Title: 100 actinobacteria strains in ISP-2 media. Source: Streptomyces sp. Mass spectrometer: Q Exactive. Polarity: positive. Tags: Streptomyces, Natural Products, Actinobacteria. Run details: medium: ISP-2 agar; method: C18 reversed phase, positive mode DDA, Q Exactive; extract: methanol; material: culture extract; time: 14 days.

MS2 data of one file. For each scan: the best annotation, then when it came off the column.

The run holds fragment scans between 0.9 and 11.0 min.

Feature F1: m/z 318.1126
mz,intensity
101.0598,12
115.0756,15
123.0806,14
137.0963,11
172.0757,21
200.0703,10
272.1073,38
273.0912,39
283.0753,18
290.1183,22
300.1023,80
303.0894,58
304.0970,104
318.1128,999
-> Composition C20H16NO3+; not identified further. Estimated probability 1.00. Retention 5.0 min.
Annotated peaks: 172.0757 C11H10NO+; 200.0703 C12H10NO2+; 272.1073 C19H14NO+ (loss of CH2O2); 273.0912 C19H13O2+ (loss of CH3NO); 283.0753 C20H11O2+ (loss of H2O + NH3); 290.1183 C19H16NO2+ (loss of CO); 300.1023 C20H14NO2+ (loss of H2O); 303.0894 C19H13NO3+•; 304.0970 C19H14NO3+ (loss of CH2); 318.1128 precursor

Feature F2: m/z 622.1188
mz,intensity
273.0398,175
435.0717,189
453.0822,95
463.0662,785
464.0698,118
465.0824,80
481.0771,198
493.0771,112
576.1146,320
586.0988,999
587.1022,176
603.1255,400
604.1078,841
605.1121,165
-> Likely formula C30H23NO14 ([M+H]+, ion C30H24NO14+). Estimated probability 0.92. Retention 4.8 min.
Annotated peaks: 273.0398 C14H9O6+; 435.0717 C23H15O9+; 453.0822 C23H17O10+; 463.0662 C24H15O10+; 465.0824 C24H17O10+; 481.0771 C24H17O11+; 493.0771 C25H17O11+; 576.1146 C29H22NO12+ (loss of CH2O2); 586.0988 C30H20NO12+ (loss of 2 H2O); 604.1078 C30H22NO13+ (loss of H2O)

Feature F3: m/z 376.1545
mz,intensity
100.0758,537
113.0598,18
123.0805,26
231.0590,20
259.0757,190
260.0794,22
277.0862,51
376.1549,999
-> Ion formula probably C23H22NO4+. Estimated probability 0.82. Retention 4.7 min.
Annotated peaks: 100.0758 C5H10NO+; 123.0805 C8H11O+; 259.0757 C18H11O2+; 277.0862 C18H13O3+ (loss of C5H9NO); 376.1549 precursor

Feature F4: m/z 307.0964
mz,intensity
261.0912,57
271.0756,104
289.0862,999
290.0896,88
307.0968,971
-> Likely formula C19H14O4 ([M+H]+, ion C19H15O4+). Estimated probability 0.80. Retention 6.3 min.
Annotated peaks: 261.0912 C18H13O2+ (loss of CH2O2); 271.0756 C19H11O2+ (loss of 2 H2O); 289.0862 C19H13O3+ (loss of H2O); 307.0968 precursor

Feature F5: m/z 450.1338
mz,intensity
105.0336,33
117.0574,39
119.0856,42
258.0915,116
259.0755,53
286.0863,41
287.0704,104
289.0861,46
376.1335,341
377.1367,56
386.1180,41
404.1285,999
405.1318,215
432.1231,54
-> Ion formula probably C28H20NO5+. Estimated probability 0.58. Retention 6.2 min.
Annotated peaks: 258.0915 C18H12NO+; 259.0755 C18H11O2+; 286.0863 C19H12NO2+; 287.0704 C19H11O3+; 289.0861 C19H13O3+; 376.1335 C26H18NO2+ (loss of C2H2O3); 386.1180 C27H16NO2+ (loss of CH2O2 + H2O); 404.1285 C27H18NO3+ (loss of CH2O2); 432.1231 C28H18NO4+ (loss of H2O)

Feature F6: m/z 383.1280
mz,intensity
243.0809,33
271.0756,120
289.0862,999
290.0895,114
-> Ion formula probably C25H19O4+. Estimated probability 0.73. Retention 6.2 min.
Annotated peaks: 271.0756 C19H11O2+; 289.0862 C19H13O3+ (loss of C6H6O)

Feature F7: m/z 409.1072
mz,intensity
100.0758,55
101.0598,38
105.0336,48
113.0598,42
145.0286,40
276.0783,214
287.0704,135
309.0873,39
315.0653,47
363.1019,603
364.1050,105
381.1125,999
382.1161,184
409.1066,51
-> Likely formula C26H16O5 ([M+H]+, ion C26H17O5+). Estimated probability 0.91. Retention 5.6 min.
Annotated peaks: 105.0336 C7H5O+; 145.0286 C9H5O2+; 276.0783 C18H12O3+•; 287.0704 C19H11O3+; 315.0653 C20H11O4+ (loss of C6H6O); 363.1019 C25H15O3+ (loss of CH2O2); 381.1125 C25H17O4+ (loss of CO); 409.1066 precursor

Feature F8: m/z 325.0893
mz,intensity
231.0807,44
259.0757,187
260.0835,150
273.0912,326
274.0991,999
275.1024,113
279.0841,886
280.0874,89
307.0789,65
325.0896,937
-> C19H17O3S+ fits the precursor and fragments; [M+H]+ of C19H16O3S. Structure not assigned. Retention 5.9 min.
Annotated peaks: 231.0807 C17H11O+ (loss of C2H6O2S); 259.0757 C18H11O2+ (loss of CH6OS); 260.0835 C18H12O2+•; 273.0912 C19H13O2+ (loss of H4OS); 274.0991 C19H14O2+•; 279.0841 C18H15OS+ (loss of CH2O2); 307.0789 C19H15O2S+ (loss of H2O); 325.0896 precursor

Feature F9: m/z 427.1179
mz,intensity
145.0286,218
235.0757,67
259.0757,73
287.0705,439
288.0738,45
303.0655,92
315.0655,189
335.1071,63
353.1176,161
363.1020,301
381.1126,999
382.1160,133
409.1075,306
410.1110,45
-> Composition C26H19O6+; not identified further. Estimated probability 0.97. Retention 5.2 min.
Annotated peaks: 145.0286 C9H5O2+; 235.0757 C16H11O2+; 259.0757 C18H11O2+; 287.0705 C19H11O3+; 303.0655 C19H11O4+; 315.0655 C20H11O4+; 335.1071 C24H15O2+ (loss of C2H4O4); 353.1176 C24H17O3+ (loss of C2H2O3); 363.1020 C25H15O3+ (loss of CH2O2 + H2O); 381.1126 C25H17O4+ (loss of CH2O2); 409.1075 C26H17O5+ (loss of H2O)

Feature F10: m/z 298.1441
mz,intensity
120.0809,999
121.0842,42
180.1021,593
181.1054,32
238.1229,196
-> Composition C18H20NO3+; not identified further. Estimated probability 1.00. Retention 5.6 min.
Annotated peaks: 120.0809 C8H10N+; 180.1021 C10H14NO2+; 238.1229 C16H16NO+ (loss of C2H4O2)

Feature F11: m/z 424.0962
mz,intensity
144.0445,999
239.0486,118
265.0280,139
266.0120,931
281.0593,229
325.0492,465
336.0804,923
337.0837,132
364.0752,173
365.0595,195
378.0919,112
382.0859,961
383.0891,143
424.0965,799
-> Ion C21H18N3O5S+; neutral C21H17N3O5S, RDBE 15; structure open. Retention 4.9 min.
Annotated peaks: 144.0445 C9H6NO+; 266.0120 C11H8NO5S+; 336.0804 C18H14N3O2S+ (loss of C3H4O3); 364.0752 C19H14N3O3S+ (loss of C2H4O2); 365.0595 C19H13N2O4S+ (loss of C2H5NO); 378.0919 C20H16N3O3S+ (loss of CH2O2); 382.0859 C19H16N3O4S+ (loss of C2H2O); 424.0965 precursor

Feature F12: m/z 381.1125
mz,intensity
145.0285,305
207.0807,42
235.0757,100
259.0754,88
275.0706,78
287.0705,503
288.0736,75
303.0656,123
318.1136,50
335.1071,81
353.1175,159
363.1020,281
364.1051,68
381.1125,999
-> Composition C25H17O4+; not identified further. Estimated probability 0.98. Retention 6.3 min.
Annotated peaks: 145.0285 C9H5O2+; 207.0807 C15H11O+; 235.0757 C16H11O2+; 259.0754 C18H11O2+; 275.0706 C18H11O3+; 287.0705 C19H11O3+ (loss of C6H6O); 303.0656 C19H11O4+ (loss of C6H6); 335.1071 C24H15O2+ (loss of CH2O2); 353.1175 C24H17O3+ (loss of CO); 363.1020 C25H15O3+ (loss of H2O); 381.1125 precursor

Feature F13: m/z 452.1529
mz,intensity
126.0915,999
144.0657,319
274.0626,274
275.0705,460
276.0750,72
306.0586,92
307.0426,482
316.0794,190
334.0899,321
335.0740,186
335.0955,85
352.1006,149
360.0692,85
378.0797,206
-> Formula only (level 4): C25H25NO5S, [M+H]+. Retention 5.6 min.
Annotated peaks: 126.0915 C7H12NO+; 144.0657 C6H10NO3+; 274.0626 C18H10O3+•; 275.0705 C18H11O3+; 306.0586 C18H12NO2S+; 307.0426 C18H11O3S+; 316.0794 C20H14NOS+; 334.0899 C20H16NO2S+; 335.0740 C20H15O3S+; 352.1006 C20H18NO3S+; 378.0797 C21H16NO4S+ (loss of C4H10O)
